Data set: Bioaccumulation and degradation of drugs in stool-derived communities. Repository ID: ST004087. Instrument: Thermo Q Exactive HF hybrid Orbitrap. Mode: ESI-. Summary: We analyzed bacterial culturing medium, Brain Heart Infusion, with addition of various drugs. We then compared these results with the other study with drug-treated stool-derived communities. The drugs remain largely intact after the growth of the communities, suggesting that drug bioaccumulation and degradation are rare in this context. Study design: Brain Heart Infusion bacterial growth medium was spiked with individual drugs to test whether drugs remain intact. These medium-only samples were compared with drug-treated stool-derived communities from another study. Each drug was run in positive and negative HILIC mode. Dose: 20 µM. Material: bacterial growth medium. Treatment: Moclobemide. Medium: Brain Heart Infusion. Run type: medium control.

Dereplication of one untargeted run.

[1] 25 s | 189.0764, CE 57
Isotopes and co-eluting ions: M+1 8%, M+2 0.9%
> 20 % at m/z 115.0393 [C5H7O3- (loss of C3H6O2)] / 189.0764 [precursor] / 99.0807 [C6H11O- (loss of C2H2O4)] / 109.0287 / 127.0757 [C7H11O2- (loss of CH2O3)].
≤ 20 % at m/z 107.0493 / 79.9564 / 87.0081 / 73.0284 [C3H5O2-] / 108.0211 / 115.0635 / 81.9523.
Interpretation: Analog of 2-Isopropylmalic acid (CC(C)C(O)(CC(=O)O)C(=O)O); mass difference +14.0157, +CH2. Formula C8H14O5, [M-H]-. The link is tentative.

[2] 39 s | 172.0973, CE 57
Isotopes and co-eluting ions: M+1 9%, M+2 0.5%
> 20 % at m/z 130.0866 [C6H12NO2- (loss of C2H2O)] / 172.0972 [precursor].
≤ 20 % at m/z 128.1073.
Interpretation: Ion formula C8H14NO3-; adduct and structure open. Likely class: Carboxylic acids and derivatives. (p = 1.00)

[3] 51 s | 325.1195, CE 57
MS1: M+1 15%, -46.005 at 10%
> 20 % at m/z 325.1193 [precursor] / 219.0775 [C11H11N2O3-] / 119.0492 [C8H7O-] / 113.0346 [C4H5N2O2-].
≤ 20 % at m/z 82.9531 / 111.0189 [C4H3N2O2-] / 99.0192 [C3H3N2O2-] / 110.0113 / 157.0784.
Interpretation: Ion formula C18H17N2O4-; adduct and structure open. Likely class: Carboxylic acids and derivatives. (p = 1.00)

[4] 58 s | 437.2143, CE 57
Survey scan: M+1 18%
> 20 % at m/z 218.1031 [C9H16NO5-] / 88.0395 [C3H6NO2-] / 377.0050 / 396.7291 / 336.9846 / 277.9277 / 301.0312 / 59.0022 / 95.0470.
Interpretation: C9H17NO5, seen as [2M-H]-; assigned to pantothenic acid, CC(C)(CO)C(O)C(=O)NCCC(=O)O. Likely class: Organooxygen compounds. This ion alone may not settle the call. (p = 0.90)

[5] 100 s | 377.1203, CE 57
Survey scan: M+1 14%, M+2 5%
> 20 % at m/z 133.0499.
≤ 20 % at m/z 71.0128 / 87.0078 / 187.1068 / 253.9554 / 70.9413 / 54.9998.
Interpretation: Unassigned.

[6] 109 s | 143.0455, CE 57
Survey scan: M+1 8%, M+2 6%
> 20 % at m/z 113.0347 [C4H5N2O2- (loss of CH2O)] / 99.0195 [C3H3N2O2- (loss of C2H4O)] / 111.0192 [C4H3N2O2- (loss of CH4O)] / 75.0432 [C3H7O2- (loss of C2N2O)].
Interpretation: Ion C5H7N2O3-, likely [M-H]- of C5H8N2O3; structure open. (p = 0.98).
Possible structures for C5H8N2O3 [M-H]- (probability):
- 0.22 3-(hydroxymethyl)piperazine-2,5-dione, O=C1CNC(=O)C(CO)N1
- 0.78 not listed

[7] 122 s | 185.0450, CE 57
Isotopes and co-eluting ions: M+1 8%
> 20 % at m/z 185.0450 [precursor] / 111.0079 [C5H3O3- (loss of C3H6O2)] / 125.0235 [C6H5O3- (loss of C2H4O2)] / 85.0286 [C4H5O2-] / 99.0444 [C5H7O2- (loss of C3H2O3)] / 167.0346 [C8H7O4- (loss of H2O)] / 113.0236 [C5H5O3- (loss of C3H4O2)] / 59.0129 [C2H3O2-].
≤ 20 % at m/z 55.0180 [C3H3O-] / 123.0443 [C7H7O2- (loss of CH2O3)] / 87.0079 [C3H3O3- (loss of C5H6O2)] / 143.0345 [C6H7O4- (loss of C2H2O)] / 83.0130 [C4H3O2-] / 73.0286 [C3H5O2-] / 71.0494 [C4H7O-] / 69.0337 [C4H5O-] / 141.0189 [C6H5O4- (loss of C2H4O)] / 115.0393 [C5H7O3- (loss of C3H2O2)] / 57.0335 [C3H5O-] / 146.9390 / 110.0302.
Interpretation: Precursor ion composition C8H9O5-; no structure assigned.

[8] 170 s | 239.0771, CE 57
> 20 % at m/z 239.0771 [precursor] / 221.0667 [C8H13O7- (loss of H2O)] / 85.0284 [C4H5O2-].
≤ 20 % at m/z 131.0341 [C5H7O4-] / 59.0128 [C2H3O2-] / 71.0130 [C3H3O2-] / 89.0235 [C3H5O3-] / 155.0359.
Interpretation: Ion C8H15O8-, likely [M-H]- of C8H16O8; structure open. (p = 0.98).
Possible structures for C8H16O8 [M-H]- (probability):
- 0.09 2,4,5,6,7,8-hexahydroxyoctanoic acid, O=C(O)C(O)CC(O)C(O)C(O)C(O)CO (in silico)
- 0.05 3,4,5,6,7,8-hexahydroxyoctanoic acid, O=C(O)CC(O)C(O)C(O)C(O)C(O)CO
- 0.03 O=C(O)C(O)(CC(O)CO)C(O)C(O)CO (in silico)
- 0.83 not listed

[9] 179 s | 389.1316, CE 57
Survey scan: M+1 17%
> 20 % at m/z 371.1201 [C14H19N4O8- (loss of H2O)] / 354.0935 [C14H16N3O8- (loss of H2O + NH3)] / 389.1306 [precursor] / 128.0344 [C5H6NO3-] / 146.0450 [C5H8NO4-] / 242.0782.
≤ 20 % at m/z 96.0078 [C4H2NO2-] / 82.0288 [C4H4NO-] / 127.0504 [C5H7N2O2-] / 113.0347 [C4H5N2O2-] / 240.2430 / 160.0906 / 213.0871 [C9H13N2O4-].
Interpretation: Ion formula C14H21N4O9-; adduct and structure open. Likely class: Polypeptides. (p = 0.93)

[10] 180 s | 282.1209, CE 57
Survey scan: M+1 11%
> 20 % at m/z 282.1208 [precursor] / 127.0505 [C5H7N2O2-].
≤ 20 % at m/z 195.0335 / 145.0612 [C5H9N2O3-] / 84.0447 [C4H6NO-] / 179.9602 / 91.9355 / 76.8837.
Interpretation: Ion C11H16N5O4-, likely [M-H]- of C11H17N5O4; structure open. Likely class: Carboxylic acids and derivatives. (p = 0.94).
Possible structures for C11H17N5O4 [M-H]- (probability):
- 0.17 Histidylglutamine, NC(=O)CCC(NC(=O)C(N)Cc1c[nH]cn1)C(=O)O
- 0.83 not listed
